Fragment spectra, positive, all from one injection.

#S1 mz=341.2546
341.255 100 precursor
175.119 10 C6H15N4O2+
167.143 9 C11H19O+
294.880 5
158.093 5 C6H12N3O2+
69.034 4 C4H5O+
116.071 3 C5H10NO2+
83.086 3 C6H11+
70.065 3 C4H8N+
296.877 2
130.098 2 C5H12N3O+
324.229 2 C17H30N3O3+ (loss of NH3)
97.101 2 C7H13+
114.103 2 C5H12N3+
176.121 2
292.881 2
282.206 1
112.087 1 C5H10N3+
Interpretation: Lipid FA 11:1 amide of arginine (C17H32N4O3, [M+H]+); chains and positions are not fixed. Retention 6.9 min.

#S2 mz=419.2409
221.115 100 C11H18NaO3+
222.118 13
239.125 11 C11H20NaO4+
119.085 5 C9H11+
Interpretation: Ion formula C22H36NaO6+; adduct and structure open. Retention 8.5 min.

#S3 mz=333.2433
333.242 100 precursor
121.065 33 C8H9O+
109.065 18 C7H9O+
163.112 13 C11H15O+
97.066 9 C6H9O+
93.070 8 C7H9+
315.232 7
95.050 6 C6H7O+
105.071 6 C8H9+
165.128 6 C11H17O+
133.102 5 C10H13+
107.086 5 C8H11+
135.080 5 C9H11O+
145.100 5 C11H13+
91.055 5 C7H7+
119.086 5 C9H11+
81.071 4 C6H9+
149.096 4 C10H13O+
Interpretation: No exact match. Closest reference: 4-Androsten-11beta-ol-3,17-dione, CC12CC(O)C3C(CCC4=CC(=O)CCC43C)C1CCC2=O ([M+H]+ 303.1955), shifted by +30.0470 (+C2H6). Likely C21H32O3, observed as [M+H]+. The link is tentative. Retention 13.5 min.

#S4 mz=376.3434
341.305 100 C21H41O3+ (loss of H2O + NH3)
267.268 79
359.316 22
342.308 22
95.086 15 C7H11+
268.272 13
109.101 9 C8H13+
85.102 9 C6H13+
71.086 8 C5H11+
285.278 7 C18H37O2+ (loss of C3H9NO2)
360.320 7
81.071 7 C6H9+
97.101 6 C7H13+
123.117 6 C9H15+
249.258 5 C18H33+
83.086 5 C6H11+
137.133 4
Interpretation: Level 3: C21H42O4 | [M+NH4]+ | MG 18:0 or isomer. Retention 15.6 min.

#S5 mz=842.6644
184.073 100 C5H15NO4P+
842.663 11 precursor
204.087 11 C8H14NO5+
185.076 10
Interpretation: C48H93NO8P+; most likely C48H92NO8P as [M+H]+. No structure assigned. Retention 16.4 min.

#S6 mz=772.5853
184.073 100 C5H15NO4P+
146.982 11
772.584 10 precursor
770.568 5
185.076 5
86.097 4
168.078 3
125.000 2
769.555 2
Interpretation: C43H83NO8P+; most likely C43H82NO8P as [M+H]+. No structure assigned. Class: Glycerophospholipids. Retention 16.6 min.

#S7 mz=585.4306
119.085 100 C9H11+
167.106 96
585.429 90 precursor
121.101 81 C9H13+
145.101 72 C11H13+
133.101 53 C10H13+
107.086 51 C8H11+
159.116 48 C12H15+
175.148 44 C13H19+
135.117 42 C10H15+
93.070 40 C7H9+
157.101 37 C12H13+
105.070 37 C8H9+
173.132 35 C13H17+
197.132 32 C15H17+
95.086 29 C7H11+
171.117 29 C13H15+
109.101 27 C8H13+
Interpretation: Formula C40H56O3, ion [M+H]+. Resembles Antheraxanthin (CC(C=CC=C(C)C=CC1=C(C)CC(O)CC1(C)C)=CC=CC=C(C)C=CC=C(C)C=CC12OC1(C)CC(O)CC2(C)C) but not peak for peak; possibly an isomer. Retention 16.7 min.

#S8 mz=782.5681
184.073 100
146.981 25 C2H5NaO4P+
782.568 19 precursor
86.097 6 C5H12N+
523.508 5 C34H67O3+
185.077 4
577.518 4
124.999 3
599.501 3
Interpretation: Ion formula C42H82NNaO8P+; adduct and structure open. Retention 16.8 min.

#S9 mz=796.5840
184.073 100 C5H15NO4P+
204.087 24 C8H14NO5+
186.076 10
361.274 10 C23H37O3+
138.055 9 C7H8NO2+
796.584 8 precursor
407.166 8
126.055 7 C6H8NO2+
794.604 7
146.981 6
185.076 6
144.066 6 C6H10NO3+
168.068 5
86.097 5 C5H12N+
404.294 4 C21H43NO4P+
535.508 4
332.135 4
350.143 4
Interpretation: C45H83NO8P+; most likely C45H82NO8P as [M+H]+. No structure assigned. Retention 17.0 min.

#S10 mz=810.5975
184.073 100 C5H15NO4P+
146.981 14
810.599 11 precursor
808.587 5
86.097 5 C5H12N+
185.075 5
125.000 3
204.087 3
Interpretation: C46H85NO8P+; most likely C46H84NO8P as [M+H]+. No structure assigned. Class: Glycerophospholipids. Retention 17.3 min.

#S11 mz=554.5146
554.514 100 precursor
85.028 78 C4H5O2+
144.102 5 C7H14NO2+
552.497 4
Interpretation: Ion formula C34H68NO4+; adduct and structure open. Retention 17.4 min.

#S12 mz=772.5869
184.073 100 C5H15NO4P+
204.087 11 C8H14NO5+
146.982 6
772.585 6 precursor
185.076 5
138.055 5 C7H8NO2+
770.563 4
186.077 4
86.097 3
124.999 3
168.073 2
104.107 2
196.073 2
126.055 2
Interpretation: C43H83NO8P+; most likely C43H82NO8P as [M+H]+. No structure assigned. Retention 17.5 min.

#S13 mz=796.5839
184.073 100 C5H15NO4P+
361.273 25 C23H37O3+
146.981 15
796.584 14 precursor
362.276 8
404.290 7
185.076 7
86.097 6 C5H12N+
764.558 6 C44H79NO7P+ (loss of CH4O)
514.292 6 C26H45NO7P+
Interpretation: C45H83NO8P+; most likely C45H82NO8P as [M+H]+. No structure assigned. Retention 18.0 min.

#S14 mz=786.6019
184.073 100 C5H15NO4P+
204.087 11 C8H14NO5+
786.600 11 precursor
146.981 5
185.076 4
138.054 4
86.096 4
124.999 3
168.065 3
783.570 3
784.579 3
126.055 2
186.075 2
586.540 2
Interpretation: Ion formula C44H85NO8P+; adduct and structure open. Retention 18.3 min.

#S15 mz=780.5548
184.073 100 C5H15NO4P+
780.552 15 precursor
146.981 12
778.536 9
299.258 6 C18H35O3+
86.097 5 C5H12N+
185.077 5
125.000 2
595.471 2
Interpretation: C44H79NO8P+; most likely C44H78NO8P as [M+H]+. No structure assigned. Retention 18.4 min.

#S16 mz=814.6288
184.073 100 C5H15NO4P+
204.086 26 C8H14NO5+
138.055 10 C7H8NO2+
186.076 7
168.067 5
814.631 5 precursor
126.055 5 C6H8NO2+
185.076 4
612.592 4 C38H78NO4+
125.000 3
369.337 3
144.065 3
205.090 3
Interpretation: [M+H]+ of PC 38:2, C46H88NO8P (rule-based lipid annotation). Sum composition; the individual chains are not resolved. Retention 24.6 min.

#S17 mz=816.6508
184.073 100 C5H15NO4P+
204.086 34 C8H14NO5+
138.055 10 C7H8NO2+
816.647 10 precursor
186.076 8
168.066 6 C8H10NO3+
185.077 6
126.055 6 C6H8NO2+
612.593 5 C38H78NO4+
814.633 5
369.337 4 C23H45O3+
144.066 3
125.000 2
613.595 2
614.572 2
Interpretation: [M+H]+ of PC 38:1, C46H90NO8P (rule-based lipid annotation). Only the total of carbons and double bonds is known. Retention 24.6 min.

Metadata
Species: Aplysina (sponge)
Setting: Florida Keys
Extract: dichloromethane-methanol (1:1)
Material: frozen sponge tissue
Method: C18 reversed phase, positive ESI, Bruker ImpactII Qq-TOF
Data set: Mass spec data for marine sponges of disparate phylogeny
Keywords: Marine sponge, Natural products
